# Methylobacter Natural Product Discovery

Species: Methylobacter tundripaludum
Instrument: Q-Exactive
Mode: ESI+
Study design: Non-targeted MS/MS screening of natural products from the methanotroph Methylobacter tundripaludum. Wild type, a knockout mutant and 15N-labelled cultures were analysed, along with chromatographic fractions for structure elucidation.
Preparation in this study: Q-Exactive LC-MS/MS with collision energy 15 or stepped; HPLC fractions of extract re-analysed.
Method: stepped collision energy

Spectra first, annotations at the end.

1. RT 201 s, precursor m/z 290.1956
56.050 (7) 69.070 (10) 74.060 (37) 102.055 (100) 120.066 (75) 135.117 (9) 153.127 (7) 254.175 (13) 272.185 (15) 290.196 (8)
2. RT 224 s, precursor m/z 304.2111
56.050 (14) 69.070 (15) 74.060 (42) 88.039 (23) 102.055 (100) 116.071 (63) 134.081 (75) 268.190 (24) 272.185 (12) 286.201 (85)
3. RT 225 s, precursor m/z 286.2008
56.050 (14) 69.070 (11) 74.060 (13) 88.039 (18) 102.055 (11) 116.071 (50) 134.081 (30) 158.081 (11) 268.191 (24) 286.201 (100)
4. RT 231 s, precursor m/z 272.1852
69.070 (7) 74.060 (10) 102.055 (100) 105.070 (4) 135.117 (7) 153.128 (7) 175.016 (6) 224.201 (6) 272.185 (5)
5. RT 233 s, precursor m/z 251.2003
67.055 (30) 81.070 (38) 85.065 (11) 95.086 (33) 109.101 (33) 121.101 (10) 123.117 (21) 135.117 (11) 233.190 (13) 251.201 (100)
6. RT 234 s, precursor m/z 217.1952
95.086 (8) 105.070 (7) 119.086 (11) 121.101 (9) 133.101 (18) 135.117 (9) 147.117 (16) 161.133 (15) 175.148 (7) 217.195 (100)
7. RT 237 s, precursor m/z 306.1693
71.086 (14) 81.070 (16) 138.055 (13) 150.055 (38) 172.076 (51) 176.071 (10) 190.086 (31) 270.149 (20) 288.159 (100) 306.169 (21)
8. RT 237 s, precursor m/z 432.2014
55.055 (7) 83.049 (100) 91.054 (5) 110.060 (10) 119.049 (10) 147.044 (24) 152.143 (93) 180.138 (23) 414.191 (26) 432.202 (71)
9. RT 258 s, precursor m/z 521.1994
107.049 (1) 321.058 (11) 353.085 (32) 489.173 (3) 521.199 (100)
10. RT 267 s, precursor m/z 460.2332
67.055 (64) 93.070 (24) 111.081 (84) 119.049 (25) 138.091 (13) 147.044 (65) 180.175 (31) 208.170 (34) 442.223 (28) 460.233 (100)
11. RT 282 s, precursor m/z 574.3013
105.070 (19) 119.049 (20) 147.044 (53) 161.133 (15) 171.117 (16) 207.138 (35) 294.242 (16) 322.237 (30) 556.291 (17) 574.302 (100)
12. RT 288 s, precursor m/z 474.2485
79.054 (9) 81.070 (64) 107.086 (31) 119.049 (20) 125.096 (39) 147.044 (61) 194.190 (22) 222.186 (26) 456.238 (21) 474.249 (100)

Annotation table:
1 (290.1956): Ion C14H28NO5+, likely [M+H]+ of C14H27NO5; structure open. Likely class: Carboxylic acids and derivatives.
Peak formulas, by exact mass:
- 56.050 C3H6N+
- 69.070 C5H9+
- 74.060 C3H8NO+
- 102.055 C4H8NO2+
- 120.066 C4H10NO3+
- 135.117 C10H15+
- 153.127 C10H17O+
- 254.175 C14H24NO3+ loss of 2 H2O
- 272.185 C14H26NO4+ loss of H2O
- 290.196 C14H28NO5+ precursor
Structure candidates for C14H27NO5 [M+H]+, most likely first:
- 12% 3-hydroxydecanoyl homoserine, CCCCCCCC(O)CC(=O)NC(CCO)C(=O)O (in silico)
- 88% not listed
2 (304.2111): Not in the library, but it fragments like 3-hydroxypentanoyl homoserine (CCC(O)CC(=O)NC(CCO)C(=O)O) offset by +84.0939 = +C6H12. Ion C15H30NO5+, neutral C15H29NO5.
Peak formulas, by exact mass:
- 56.050 C3H6N+
- 74.060 C3H8NO+
- 88.039 C3H6NO2+
- 102.055 C4H8NO2+
- 116.071 C5H10NO2+
- 134.081 C5H12NO3+
- 268.190 C15H26NO3+ loss of 2 H2O
- 272.185 C14H26NO4+ loss of CH4O
- 286.201 C15H28NO4+ loss of H2O
3 (286.2008): The ion is C15H28NO4+. Likely class: Carboxylic acids and derivatives. May be an in-source fragment of 2.
Peak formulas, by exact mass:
- 56.050 C3H6N+
- 69.070 C5H9+
- 74.060 C3H8NO+
- 88.039 C3H6NO2+
- 102.055 C4H8NO2+
- 116.071 C5H10NO2+
- 134.081 C5H12NO3+
- 158.081 C7H12NO3+
- 268.191 C15H26NO3+ loss of H2O
- 286.201 C15H28NO4+ precursor
4 (272.1852): C14H25NO4, [M+H]+: 3-hydroxy-C10-homoserine lactone or an isomer (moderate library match). CCCCCCCC(O)CC(=O)NC1CCOC1=O. Compound class: Organic acids and derivatives / Carboxylic acids and derivatives.
Peak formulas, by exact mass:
- 69.070 C5H9+
- 74.060 C3H8NO+
- 102.055 C4H8NO2+
- 135.117 C10H15+
- 153.128 C10H17O+
- 272.185 C14H26NO4+ precursor
5 (251.2003): The ion is C16H27O2+. Likely class: Fatty Acyls.
Peak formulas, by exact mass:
- 67.055 C5H7+
- 81.070 C6H9+
- 85.065 C5H9O+
- 95.086 C7H11+
- 109.101 C8H13+
- 121.101 C9H13+
- 123.117 C9H15+
- 135.117 C10H15+
- 233.190 C16H25O+ loss of H2O
- 251.201 C16H27O2+ precursor
6 (217.1952): The ion is C16H25+. (p = 1.00).
Peak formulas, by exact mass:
- 95.086 C7H11+
- 105.070 C8H9+
- 119.086 C9H11+ loss of C7H14
- 121.101 C9H13+ loss of C7H12
- 133.101 C10H13+ loss of C6H12
- 135.117 C10H15+ loss of C6H10
- 147.117 C11H15+ loss of C5H10
- 161.133 C12H17+ loss of C4H8
- 175.148 C13H19+ loss of C3H6
- 217.195 C16H25+ precursor
7 (306.1693): Ion C17H24NO4+, likely [M+H]+ of C17H23NO4; structure open. (p = 0.94).
Peak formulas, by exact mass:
- 71.086 C5H11+
- 81.070 C6H9+
- 138.055 C7H8NO2+
- 150.055 C8H8NO2+
- 172.076 C11H10NO+
- 176.071 C10H10NO2+
- 190.086 C11H12NO2+
- 270.149 C17H20NO2+ loss of 2 H2O
- 288.159 C17H22NO3+ loss of H2O
- 306.169 C17H24NO4+ precursor
8 (432.2014): Level 4: C23H30NO7+.
Peak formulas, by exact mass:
- 55.055 C4H7+
- 83.049 C5H7O+
- 91.054 C7H7+
- 110.060 C6H8NO+
- 119.049 C8H7O+
- 147.044 C9H7O2+
- 152.143 C10H18N+
- 180.138 C11H18NO+
- 414.191 C23H28NO6+ loss of H2O
- 432.202 C23H30NO7+ precursor
9 (521.1994): Ion C24H34NaO11+, likely [M+Na]+ of C24H34O11; structure open.
Peak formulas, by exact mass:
- 321.058 C13H14NaO8+
- 353.085 C14H18NaO9+
- 489.173 C23H30NaO10+ loss of CH4O
- 521.199 C24H34NaO11+ precursor
10 (460.2332): Level 4: C25H33NO7 | [M+H]+.
Peak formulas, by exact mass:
- 67.055 C5H7+
- 93.070 C7H9+
- 111.081 C7H11O+
- 119.049 C8H7O+
- 138.091 C8H12NO+
- 147.044 C9H7O2+
- 180.175 C12H22N+
- 208.170 C13H22NO+
- 442.223 C25H32NO6+ loss of H2O
- 460.233 C25H34NO7+ precursor
11 (574.3013): Ion formula probably C31H44NO9+.
Peak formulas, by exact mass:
- 105.070 C8H9+
- 119.049 C8H7O+
- 147.044 C9H7O2+
- 161.133 C12H17+
- 171.117 C13H15+
- 207.138 C13H19O2+
- 294.242 C18H32NO2+
- 322.237 C19H32NO3+
- 556.291 C31H42NO8+ loss of H2O
- 574.302 C31H44NO9+ precursor
12 (474.2485): Ion formula probably C26H36NO7+.
Peak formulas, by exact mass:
- 79.054 C6H7+
- 81.070 C6H9+
- 107.086 C8H11+
- 119.049 C8H7O+
- 125.096 C8H13O+
- 147.044 C9H7O2+
- 194.190 C13H24N+
- 222.186 C14H24NO+
- 456.238 C26H34NO6+ loss of H2O
- 474.249 C26H36NO7+ precursor
